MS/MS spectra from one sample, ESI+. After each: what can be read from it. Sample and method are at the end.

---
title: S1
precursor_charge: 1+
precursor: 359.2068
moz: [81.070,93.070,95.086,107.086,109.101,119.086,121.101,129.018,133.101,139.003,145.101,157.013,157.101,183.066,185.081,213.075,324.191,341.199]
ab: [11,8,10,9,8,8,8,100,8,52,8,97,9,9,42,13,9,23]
label: ["C6H9+","C7H9+","C7H11+","C8H11+","C8H13+","C9H11+","C9H13+","C5H5O4+","C10H13+",null,"C11H13+","C6H5O5+","C12H13+","C9H11O4+ (loss of C9H20O3)","C9H13O4+ (loss of C9H18O3)","C10H13O5+ (loss of C8H18O2)",null,null]
Composition C18H31O7+; not identified further. Estimated probability 1.00. RT 9.5 min.

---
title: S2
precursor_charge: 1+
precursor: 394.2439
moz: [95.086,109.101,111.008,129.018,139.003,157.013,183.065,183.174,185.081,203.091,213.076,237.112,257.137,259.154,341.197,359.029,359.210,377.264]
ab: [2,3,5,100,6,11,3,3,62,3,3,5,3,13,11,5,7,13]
label: [null,null,"C5H3O3+","C5H5O4+",null,"C6H5O5+",null,null,"C9H13O4+",null,null,null,null,"C13H23O5+ (loss of C5H13NO3)","C18H29O6+ (loss of 2 H2O + NH3)",null,null,null]
Ion C18H36NO8+, likely [M+NH4]+ of C18H32O8; structure open. Estimated probability 0.99. RT 9.5 min.

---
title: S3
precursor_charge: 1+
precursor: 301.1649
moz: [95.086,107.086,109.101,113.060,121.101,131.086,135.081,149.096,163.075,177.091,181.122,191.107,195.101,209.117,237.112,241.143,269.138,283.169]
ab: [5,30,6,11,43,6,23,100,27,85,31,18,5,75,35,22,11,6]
label: ["C7H11+","C8H11+ (loss of C7H14O6)","C8H13+ (loss of C7H12O6)","C6H9O2+ (loss of C9H16O4)","C9H13+ (loss of C6H12O6)","C10H11+ (loss of C5H14O6)","C9H11O+ (loss of C6H14O5)","C10H13O+ (loss of C5H12O5)","C10H11O2+ (loss of C5H14O4)",null,"C11H17O2+ (loss of C4H8O4)","C12H15O2+ (loss of C3H10O4)","C11H15O3+ (loss of C4H10O3)","C12H17O3+ (loss of C3H8O3)","C13H17O4+ (loss of C2H8O2)","C13H21O4+ (loss of C2H4O2)","C14H21O5+ (loss of CH4O)",null]
Ion C15H25O6+, likely [M+H]+ of C15H24O6; structure open. Estimated probability 0.96. RT 9.6 min.

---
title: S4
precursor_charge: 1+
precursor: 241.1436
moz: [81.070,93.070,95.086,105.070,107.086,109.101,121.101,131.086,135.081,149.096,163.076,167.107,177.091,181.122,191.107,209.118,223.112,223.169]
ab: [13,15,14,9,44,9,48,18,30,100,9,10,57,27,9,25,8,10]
label: ["C6H9+ (loss of C7H12O4)","C7H9+ (loss of C6H12O4)","C7H11+ (loss of C6H10O4)","C8H9+ (loss of C5H12O4)","C8H11+ (loss of C5H10O4)","C8H13+ (loss of C5H8O4)","C9H13+ (loss of C4H8O4)","C10H11+ (loss of C3H10O4)","C9H11O+ (loss of C4H10O3)","C10H13O+ (loss of C3H8O3)","C10H11O2+ (loss of C3H10O2)","C10H15O2+ (loss of C3H6O2)","C11H13O2+ (loss of C2H8O2)","C11H17O2+ (loss of C2H4O2)","C12H15O2+ (loss of CH6O2)","C12H17O3+ (loss of CH4O)",null,null]
Composition C13H21O4+; not identified further. Estimated probability 1.00. May be an in-source fragment of S3. RT 9.6 min.

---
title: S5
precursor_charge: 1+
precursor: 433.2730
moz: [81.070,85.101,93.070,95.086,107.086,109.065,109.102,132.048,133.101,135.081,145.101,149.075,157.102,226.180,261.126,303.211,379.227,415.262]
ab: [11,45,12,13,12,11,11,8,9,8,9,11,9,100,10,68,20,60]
label: ["C6H9+","C6H13+","C7H9+","C7H11+","C8H11+","C7H9O+","C8H13+","C5H10NOS+","C10H13+","C9H11O+","C11H13+","C5H13N2OS+","C12H13+","C13H24NO2+","C11H21N2O3S+ (loss of C10H20O2)","C15H31N2O2S+ (loss of C6H10O3)","C17H35N2O5S+ (loss of C4H6)","C21H39N2O4S+ (loss of H2O)"]
Ion C21H41N2O5S+, likely [M+H]+ of C21H40N2O5S; structure open. Estimated probability 0.96. RT 9.6 min.

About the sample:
Source given for the study: environmental samples
Acquired on: Q Exactive
Study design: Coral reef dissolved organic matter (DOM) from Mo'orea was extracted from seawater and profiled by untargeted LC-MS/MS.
Method: Q Exactive LC-MS/MS, PPL extract
Setting: coral reef, Mo'orea
Material: seawater DOM (PPL extract)
Data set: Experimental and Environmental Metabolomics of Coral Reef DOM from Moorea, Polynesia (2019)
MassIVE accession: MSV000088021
